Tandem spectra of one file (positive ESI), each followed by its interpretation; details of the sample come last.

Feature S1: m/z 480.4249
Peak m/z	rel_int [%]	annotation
89.0597	100
133.0858	41
85.1013	17	C6H13+
57.0704	16	C4H9+
239.1488	15	C10H23O6+
71.0857	13	C5H11+
463.3987	12	C26H55O6+ (loss of NH3)
441.4449	9
404.9471	9
117.0912	8	C6H13O2+
375.2393	8
265.0104	7
68.0419	7
ID: Likely formula C26H54O6 ([M+NH4]+, ion C26H58NO6+). Class: Organooxygen compounds. Elutes at 8.4 min.
Ranked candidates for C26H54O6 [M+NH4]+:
2-[2-[2-[2-(2-hexadecoxyethoxy)ethoxy]ethoxy]ethoxy]ethanol, CCCCCCCCCCCCCCCCOCCOCCOCCOCCOCCO, p=48%
not listed, p=52%

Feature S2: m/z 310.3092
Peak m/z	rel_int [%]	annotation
310.3096	100	C20H40NO+ precursor
70.0654	10	C4H8N+
292.2993	5	C20H38N+ (loss of H2O)
100.0756	3	C5H10NO+
240.2682	3	C16H34N+ (loss of C4H6O)
282.3146	2	C19H40N+ (loss of CO)
69.0702	2	C5H9+
83.0854	1	C6H11+
72.0811	1	C4H10N+
56.0499	1	C3H6N+
97.1012	1	C7H13+
71.0731	1
55.0547	1	C4H7+
82.0653	1	C5H8N+
57.0704	1	C4H9+
96.0807	1	C6H10N+
88.0758	1	C4H10NO+
95.0854	1	C7H11+
ID: Best ion formula, uncertain: C20H40NO+. Elutes at 9.0 min.

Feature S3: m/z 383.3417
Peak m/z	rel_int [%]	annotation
383.3433	100	C26H43N2+ precursor
105.0699	11	C8H9+
86.0601	7
279.2792	2	C18H35N2+ (loss of C8H8)
95.0856	2	C7H11+
81.0701	1	C6H9+
109.1011	1	C8H13+
91.0541	1	C7H7+
69.0701	1	C5H9+
ID: Composition C26H43N2+; not identified further. Elutes at 8.0 min.

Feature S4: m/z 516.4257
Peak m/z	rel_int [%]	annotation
97.1012	100	C7H13+
83.0857	79	C6H11+
95.0853	65	C7H11+
111.1169	60	C8H15+
69.0702	56	C5H9+
109.1012	47	C8H13+
81.0699	42	C6H9+
123.1168	33	C9H15+
57.0704	30	C4H9+
125.1326	29	C9H17+
71.0859	25	C5H11+
55.0547	19	C4H7+
137.1329	18	C10H17+
151.1483	10	C11H19+
319.3365	10	C23H43+ (loss of C6H15NO6)
67.0546	8	C5H7+
447.3521	6
383.9775	6
ID: Likely formula C29H54O6 ([M+NH4]+, ion C29H58NO6+). Elutes at 9.0 min.

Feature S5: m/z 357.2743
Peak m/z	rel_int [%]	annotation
130.0497	100	C5H8NO3+
129.0657	39	C5H9N2O2+
147.0762	32	C5H11N2O3+
84.0444	25	C4H6NO+
83.0604	15	C4H7N2+
228.2319	9	C14H30NO+ (loss of C5H7NO3)
101.0708	8	C4H9N2O+
95.0854	6	C7H11+
57.0703	5
71.0857	5
85.0284	4	C4H5O2+
81.0699	3	C6H9+
ID: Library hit: Gln-C14:0; C19H36N2O4; [M+H]+; CCCCCCCCCCCCCC(=O)NC(CCC(N)=O)C(=O)O. Chain isomers are possible. Elutes at 5.9 min.

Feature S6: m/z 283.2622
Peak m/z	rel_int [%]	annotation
83.0856	100	C6H11+
219.2107	100	C16H27+ (loss of C2H8O2)
135.1167	89	C10H15+ (loss of C8H20O2)
69.0701	86	C5H9+
121.1011	85	C9H13+ (loss of C9H22O2)
81.0700	80	C6H9+
97.1011	80	C7H13+ (loss of C11H22O2)
57.0703	70	C4H9+
95.0854	67	C7H11+ (loss of C11H24O2)
237.2211	65
149.1324	62	C11H17+ (loss of C7H18O2)
89.0597	51
107.0855	48	C8H11+ (loss of C10H24O2)
109.1011	43	C8H13+ (loss of C10H22O2)
71.0858	41	C5H11+
93.0698	41	C7H9+ (loss of C11H26O2)
163.1480	36
123.1167	35	C9H15+ (loss of C9H20O2)
ID: C18H34O2, [M+H]+: FA 18:1 or an isomer (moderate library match). The chain is known only by its carbons and double bonds. Class: fatty acid. Elutes at 7.4 min.

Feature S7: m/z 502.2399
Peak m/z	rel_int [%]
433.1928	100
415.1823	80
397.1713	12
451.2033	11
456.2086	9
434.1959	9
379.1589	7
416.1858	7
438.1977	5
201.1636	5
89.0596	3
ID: Not annotated. Elutes at 5.9 min.

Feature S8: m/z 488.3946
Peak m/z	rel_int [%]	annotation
97.1012	100	C7H13+
83.0856	74	C6H11+
69.0702	53	C5H9+
111.1168	52	C8H15+
95.0855	48	C7H11+
81.0700	45	C6H9+
109.1011	39	C8H13+
123.1165	29	C9H15+
125.1325	25	C9H17+
57.0703	20	C4H9+
137.1324	16	C10H17+
67.0547	15	C5H7+
291.3045	13	C21H39+ (loss of C6H15NO6)
55.0548	13	C4H7+
151.1481	13	C11H19+
165.1638	12	C12H21+
139.1483	11	C10H19+
447.3465	10
ID: Likely formula C27H50O6 ([M+NH4]+, ion C27H54NO6+). Elutes at 8.6 min.

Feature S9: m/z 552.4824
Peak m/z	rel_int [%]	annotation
89.0596	100
133.0860	41
126.0914	27
283.1761	13	C12H27O7+
85.1014	11	C6H13+
177.1118	9
91.9245	9
482.2123	8
71.0857	7	C5H11+
57.0703	6	C4H9+
108.9283	6
102.8619	6
66.0491	6
ID: Composition C30H66NO7+; not identified further. Class: Organooxygen compounds. Elutes at 8.9 min.

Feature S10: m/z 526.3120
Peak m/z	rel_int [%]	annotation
341.3050	100	C21H41O3+ (loss of C3H8NO6P)
57.0703	27	C4H9+
71.0857	23	C5H11+
95.0854	19	C7H11+
203.1793	19	C15H23+
85.1012	14	C6H13+
81.0699	13	C6H9+
342.3082	10
109.1011	10	C8H13+
147.1167	10	C11H15+
69.0701	9	C5H9+
97.1011	8	C7H13+
89.0596	8	C4H9O2+
83.0855	8	C6H11+
67.0545	8	C5H7+
119.0854	8	C9H11+
57.0339	7	C3H5O+
465.2447	7
ID: Composition C24H49NO9P+; not identified further. Class: Glycerophospholipids. Elutes at 6.3 min.

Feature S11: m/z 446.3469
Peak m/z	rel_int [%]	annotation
410.3262	100	C24H44NO4+ (loss of 2 H2O)
380.3159	47	C23H42NO3+ (loss of CH6O3)
428.3367	44	C24H46NO5+ (loss of H2O)
264.2681	29	C18H34N+ (loss of C6H14O6)
392.3156	25	C24H42NO3+ (loss of 3 H2O)
282.2784	20	C18H36NO+ (loss of C6H12O5)
306.2782	16
276.2679	16
146.0811	15	C6H12NO3+
411.3297	14
318.2787	12	C21H36NO+ (loss of C3H12O5)
294.2783	11	C19H36NO+ (loss of C5H12O5)
81.0700	10	C6H9+
446.3470	10	C24H48NO6+ precursor
95.0855	10	C7H11+
348.2898	9	C22H38NO2+ (loss of C2H10O4)
57.0339	9	C3H5O+
67.0545	8	C5H7+
ID: Likely formula C24H47NO6 ([M+H]+, ion C24H48NO6+). Elutes at 6.7 min.

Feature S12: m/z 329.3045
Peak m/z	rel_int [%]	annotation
247.2424	100	C18H31+ (loss of C2H10O3)
97.1012	85	C7H13+
265.2531	79	C18H33O+ (loss of C2H8O2)
135.1169	76	C10H15+ (loss of C10H26O3)
83.0856	75	C6H11+
149.1327	68	C11H17+ (loss of C9H24O3)
81.0702	67	C6H9+
121.1012	66	C9H13+
69.0701	65	C5H9+
57.0704	58	C4H9+
95.0855	57	C7H11+
109.1010	49	C8H13+
71.0860	38	C5H11+
111.1169	36	C8H15+
107.0854	35	C8H11+
85.1013	32	C6H13+
93.0698	30	C7H9+
89.0598	30
ID: Likely formula C20H40O3 ([M+H]+, ion C20H41O3+). Class: Fatty Acyls. Elutes at 8.0 min.
Ranked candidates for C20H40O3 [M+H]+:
ethyl 12-hydroxyoctadecanoate, CCCCCCC(O)CCCCCCCCCCC(=O)OCC, p=6%
ethyl 10-hydroxyoctadecanoate, CCCCCCCCC(O)CCCCCCCCC(=O)OCC, p=6%
ethyl 9-hydroxyoctadecanoate, CCCCCCCCCC(O)CCCCCCCC(=O)OCC, p=4%
ethyl 7-hydroxyoctadecanoate, CCCCCCCCCCCC(O)CCCCCC(=O)OCC, p=3%
not listed, p=81%

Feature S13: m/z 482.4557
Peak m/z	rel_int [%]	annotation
264.2682	100	C18H34N+
121.0647	22	C8H9O+
227.2001	18	C14H27O2+
362.3418	14
252.2676	5	C17H34N+
282.2783	4	C18H36NO+
236.2379	4	C16H30N+
265.2710	4
82.0650	3
188.7717	3
ID: [M+H]+ of Cer 18:1;O2/12:0, C30H59NO3 (rule-based lipid annotation). Double-bond positions are not determined. Elutes at 9.2 min.

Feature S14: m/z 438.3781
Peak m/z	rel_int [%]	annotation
89.0597	100
133.0858	49
71.0857	26	C5H11+
57.0703	24	C4H9+
239.1489	18	C10H23O6+ (loss of C13H29N)
85.1012	18	C6H13+
421.3520	17	C23H49O6+ (loss of NH3)
227.2007	10	C14H27O2+
177.1120	9
73.0651	5	C4H9O+
151.0961	4	C6H15O4+
97.1012	4
69.0700	3
ID: Likely formula C23H48O6 ([M+NH4]+, ion C23H52NO6+). Class: Organooxygen compounds. Elutes at 7.3 min.
Ranked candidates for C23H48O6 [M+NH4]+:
2-[2-[2-[2-(2-tridecoxyethoxy)ethoxy]ethoxy]ethoxy]ethanol, CCCCCCCCCCCCCOCCOCCOCCOCCOCCO, p=30%
not listed, p=70%

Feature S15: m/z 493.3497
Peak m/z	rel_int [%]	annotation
493.3490	100	C27H50NaO6+ precursor
433.3295	46	C25H46NaO4+ (loss of C2H4O2)
95.0857	26	C7H11+
81.0700	16	C6H9+
67.0543	11	C5H7+
109.1010	11	C8H13+
97.1010	10	C7H13+
325.3091	10	C21H41O2+ (loss of C6H9NaO4)
123.1170	6	C9H15+
69.0702	5	C5H9+
83.0856	4	C6H11+
434.3315	4
111.1167	4	C8H15+
326.3116	4
293.9280	3
185.1536	3	C11H21O2+
371.3348	3
277.0694	3
ID: Likely formula C27H50O6 ([M+Na]+, ion C27H50NaO6+). Elutes at 8.9 min.

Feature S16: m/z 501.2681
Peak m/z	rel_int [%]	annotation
201.1632	100	C15H21+
145.1011	48	C11H13+
95.0854	33	C7H11+
159.1168	26	C12H15+
107.0854	23	C8H11+
117.0698	22	C9H9+
131.0854	20	C10H11+
433.1933	17
119.0854	14	C9H11+
199.1690	13	C12H23O2+
69.0701	12	C5H9+
93.0698	12	C7H9+
415.1825	11
91.0542	11	C7H7+
200.1725	11
173.1324	10	C13H17+
81.0699	10	C6H9+
67.0545	10	C5H7+
ID: Likely formula C25H40O10 ([M+H]+, ion C25H41O10+). Elutes at 5.8 min.

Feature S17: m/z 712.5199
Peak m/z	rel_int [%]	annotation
281.2469	100	C18H33O2+
89.0597	27	C4H9O2+
133.0858	14
282.2504	8
87.0440	4
95.0854	4
177.1119	4
81.0700	4
69.0702	4
83.0855	3
ID: Likely formula C36H70O12 ([M+NH4]+, ion C36H74NO12+). Class: Fatty Acyls. Elutes at 7.4 min.
Ranked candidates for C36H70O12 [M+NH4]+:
CCCCCCC(O)CC=CCCCCCCCC(=O)OCCOCCOCCOCCOCCOCCOCCOCCOCCO (in silico), p=7%
CCCCCCC=CCCCCCCCC(=O)OCCOCCOCCOCCOCCOCCOCCOCCOCCOCCO (in silico), p=3%
not listed, p=90%

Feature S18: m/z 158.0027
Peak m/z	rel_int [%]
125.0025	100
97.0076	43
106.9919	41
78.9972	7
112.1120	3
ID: Unknown. Elutes at 5.8 min.

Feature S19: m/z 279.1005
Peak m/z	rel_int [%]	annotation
223.0753	100	C15H11O2+ (loss of C3H4O)
251.0699	59	C16H11O3+ (loss of C2H4)
167.0854	55	C13H11+ (loss of C5H4O3)
195.0802	49	C14H11O+ (loss of C4H4O2)
233.0595	21	C16H9O2+ (loss of C2H6O)
95.0854	10
179.0853	10	C14H11+ (loss of C4H4O3)
81.0699	8	C6H9+ (loss of C12H6O3)
259.1377	8
156.0361	6
177.0697	6	C14H9+ (loss of C4H6O3)
224.0785	6
109.1011	6
205.0624	5
67.0545	5	C5H7+
178.0770	5
204.0441	5
57.0703	5
ID: Likely formula C18H14O3 ([M+H]+, ion C18H15O3+). Elutes at 6.1 min.
Ranked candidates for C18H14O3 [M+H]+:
2-ethoxy-3-phenylnaphthalene-1,4-dione, CCOC1=C(c2ccccc2)C(=O)c2ccccc2C1=O, p=34%
2-ethoxy-6-phenylnaphthalene-1,4-dione, CCOC1=CC(=O)c2cc(-c3ccccc3)ccc2C1=O, p=12%
2-(4-ethoxyphenyl)naphthalene-1,4-dione, CCOc1ccc(C2=CC(=O)c3ccccc3C2=O)cc1, p=5%
2-ethoxy-5-phenylnaphthalene-1,4-dione, CCOC1=CC(=O)c2c(cccc2-c2ccccc2)C1=O, p=3%
not listed, p=46%

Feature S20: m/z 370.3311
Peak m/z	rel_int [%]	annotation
334.3100	100	C22H40NO+ (loss of 2 H2O)
89.0596	19
352.3214	17	C22H42NO2+ (loss of H2O)
112.0756	15	C6H10NO+
335.3130	12
133.0859	9
98.0600	9	C5H8NO+
83.0856	8	C6H11+
69.0701	7	C5H9+
71.0494	6	C4H7O+
304.2989	6	C21H38N+ (loss of CH6O3)
97.1012	5	C7H13+
95.0854	5	C7H11+
81.0700	4	C6H9+
55.0547	4	C4H7+
57.0703	4
322.3100	4
67.0545	4
ID: Likely formula C22H43NO3 ([M+H]+, ion C22H44NO3+). Elutes at 7.1 min.

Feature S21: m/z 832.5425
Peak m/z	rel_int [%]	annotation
95.0855	100	C7H11+
81.0701	92	C6H9+
121.1013	79	C9H13+
395.3666	77	C29H47+
89.0598	74	C4H9O2+
135.1167	62	C10H15+
93.0699	59	C7H9+
109.1012	57	C8H13+
67.0545	57	C5H7+
107.0857	55	C8H11+
147.1167	53	C11H15+
133.1010	42
161.1326	41	C12H17+
455.3893	39	C31H51O2+
149.1327	38	C11H17+
105.0696	38	C8H9+
145.1010	37	C11H13+
123.1168	37	C9H15+
ID: Formula only (level 4): C43H74O14, [M+NH4]+. Elutes at 8.2 min.

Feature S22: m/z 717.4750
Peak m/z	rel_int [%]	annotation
717.4770	100	C36H70NaO12+ precursor
89.0597	62	C4H9O2+
133.0858	33
87.0441	18	C4H7O2+
71.0858	11	C5H11+
177.1118	8	C8H17O4+
95.0856	8	C7H11+
81.0698	8	C6H9+
93.0698	8	C7H9+
85.1009	7	C6H13+
57.0702	7	C4H9+
73.0286	6	C3H5O2+
121.1013	5	C9H13+
67.0546	5	C5H7+
79.0545	5	C6H7+
73.0652	5	C4H9O+
105.0701	5	C8H9+
119.0857	5	C9H11+
ID: Likely formula C36H70O12 ([M+Na]+, ion C36H70NaO12+). Class: Fatty Acyls. Another ion of the same compound would help confirm this. Elutes at 7.4 min.

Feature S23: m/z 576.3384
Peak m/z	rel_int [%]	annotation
259.2053	100	C18H27O+
201.1637	44	C15H21+
241.1950	41	C18H25+
145.1012	40	C11H13+
159.1169	34	C12H15+
185.1324	30	C14H17+
133.1011	30
119.0856	29	C9H11+
89.0597	27	C4H9O2+
147.1169	26	C11H15+
95.0856	26	C7H11+
81.0700	23	C6H9+
131.0855	23	C10H11+
105.0699	23	C8H9+
171.1169	22	C13H15+
199.1481	20	C15H19+
93.0699	20	C7H9+
157.1013	19	C12H13+
ID: Likely formula C28H46O11 ([M+NH4]+, ion C28H50NO11+). Elutes at 5.8 min.

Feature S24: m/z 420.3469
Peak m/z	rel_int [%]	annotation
140.1069	100	C8H14NO+
158.1176	70	C8H16NO2+
71.0494	65	C4H7O+
70.0654	29	C4H8N+
420.3474	21	C26H46NO3+ precursor
98.0965	19	C6H12N+
122.0966	4	C8H12N+
81.0701	4	C6H9+
ID: Composition C26H46NO3+; not identified further. Elutes at 8.6 min.

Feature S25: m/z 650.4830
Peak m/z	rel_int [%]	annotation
307.2623	100	C20H35O2+
89.0597	25
81.0699	18	C6H9+
95.0854	18	C7H11+
133.0858	14
67.0545	11	C5H7+
308.2657	10
109.1011	9	C8H13+
69.0701	6	C5H9+
83.0855	4
123.1166	4
177.1123	3
93.0698	3
121.1011	3
ID: Likely formula C34H64O10 ([M+NH4]+, ion C34H68NO10+). Class: Fatty Acyls. Elutes at 7.6 min.
Ranked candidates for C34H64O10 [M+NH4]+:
CCCCCC=CCC=CCCCCCCCC(=O)OCCOCCOCCOCCOCCOCCOCCOCCO (in silico), p=19%
not listed, p=81%

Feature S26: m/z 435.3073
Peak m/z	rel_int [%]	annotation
435.3077	100	C24H44NaO5+ precursor
98.9841	16
375.2873	5	C22H40NaO3+ (loss of C2H4O2)
89.0596	1
95.0855	1	C7H11+
81.0699	1	C6H9+
57.0703	1	C4H9+
69.0701	1	C5H9+
315.2656	1	C20H36NaO+ (loss of C4H8O4)
83.0854	1	C6H11+
109.1012	1	C8H13+
ID: Likely formula C24H44O5 ([M+Na]+, ion C24H44NaO5+). Elutes at 7.7 min.

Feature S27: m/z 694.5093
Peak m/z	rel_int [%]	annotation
307.2622	100	C20H35O2+
89.0597	36	C4H9O2+
81.0700	22	C6H9+
95.0854	22	C7H11+
133.0858	20
67.0545	14	C5H7+
109.1011	11	C8H13+
308.2657	11
69.0701	7	C5H9+
93.0698	5	C7H9+
177.1121	5	C8H17O4+
121.1011	5	C9H13+
83.0856	4	C6H11+
123.1167	4	C9H15+
107.0854	4	C8H11+
55.0547	3
87.0440	3
ID: Likely formula C36H68O11 ([M+NH4]+, ion C36H72NO11+). Class: Fatty Acyls. Elutes at 7.6 min.
Ranked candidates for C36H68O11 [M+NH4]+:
CCCCCC=CCC=CCCCCCCCC(=O)OCCOCCOCCOCCOCCOCCOCCOCCOCCO (in silico), p=22%
not listed, p=78%

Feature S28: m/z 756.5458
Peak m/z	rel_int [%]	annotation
281.2468	100	C18H33O2+
89.0596	28	C4H9O2+
133.0858	15
282.2501	8
87.0440	4
177.1119	4
69.0701	4
81.0699	3
95.0854	3
ID: Likely formula C38H74O13 ([M+NH4]+, ion C38H78NO13+). Elutes at 7.3 min.
Ranked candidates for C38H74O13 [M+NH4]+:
CCCCCCC=CCCCCCCCC(=O)OCCOCCOCCOCCOCCOCCOCCOCCOCCOCCOCCO (in silico), p=10%
CCCCCCC(O)CC=CCCCCCCCC(=O)OCCOCCOCCOCCOCCOCCOCCOCCOCCOCCO (in silico), p=3%
not listed, p=87%

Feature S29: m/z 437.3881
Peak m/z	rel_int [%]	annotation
437.3887	100	C30H49N2+ precursor
105.0698	11	C8H9+
333.3256	1	C22H41N2+ (loss of C8H8)
110.0837	1
ID: Composition C30H49N2+; not identified further. Elutes at 9.2 min.
Ranked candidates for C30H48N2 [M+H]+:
Cc1cccc(C(CC(C)(C)Cc2ccc(C(CC(C)(C)C)N(C)C)c(C)c2)N(C)C)c1, p=6%
CCNC(CC(C)(C)Cc1ccc(C(CC(C)(C)C)NCC)c(C)c1)c1cccc(C)c1, p=4%
not listed, p=90%

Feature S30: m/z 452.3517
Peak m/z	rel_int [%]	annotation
121.0647	100	C8H9O+
452.3521	65	C30H46NO2+ precursor
332.2943	54	C22H38NO+ (loss of C8H8O)
93.0698	7	C7H9+
98.9841	6
333.2977	5
172.1080	4
122.0680	4
ID: Composition C30H46NO2+; not identified further. Elutes at 7.7 min.

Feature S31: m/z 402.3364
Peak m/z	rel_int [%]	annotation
121.0647	100	C8H9O+
283.2625	43	C18H35O2+ (loss of C8H9N)
138.0912	30	C8H12NO+
402.3361	20	C26H44NO2+ precursor
122.0679	4
83.0857	4
95.0853	3
81.0698	3
ID: Likely formula C26H43NO2 ([M+H]+, ion C26H44NO2+). Class: Phenols. Elutes at 7.9 min.

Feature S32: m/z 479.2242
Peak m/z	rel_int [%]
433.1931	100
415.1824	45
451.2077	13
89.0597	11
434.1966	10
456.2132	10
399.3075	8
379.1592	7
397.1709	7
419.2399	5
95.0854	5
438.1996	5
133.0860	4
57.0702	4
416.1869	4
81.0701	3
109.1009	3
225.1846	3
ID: Unknown. Elutes at 6.0 min.

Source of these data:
Organism: Homo sapiens
Mass spectrometer: Q Exactive
Study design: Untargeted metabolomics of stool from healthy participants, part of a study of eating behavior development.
Material: stool
Method: C18 RP-UHPLC, Q Exactive, positive mode
Extract: ethanol-water (9:1)
Clinical group: healthy
Title: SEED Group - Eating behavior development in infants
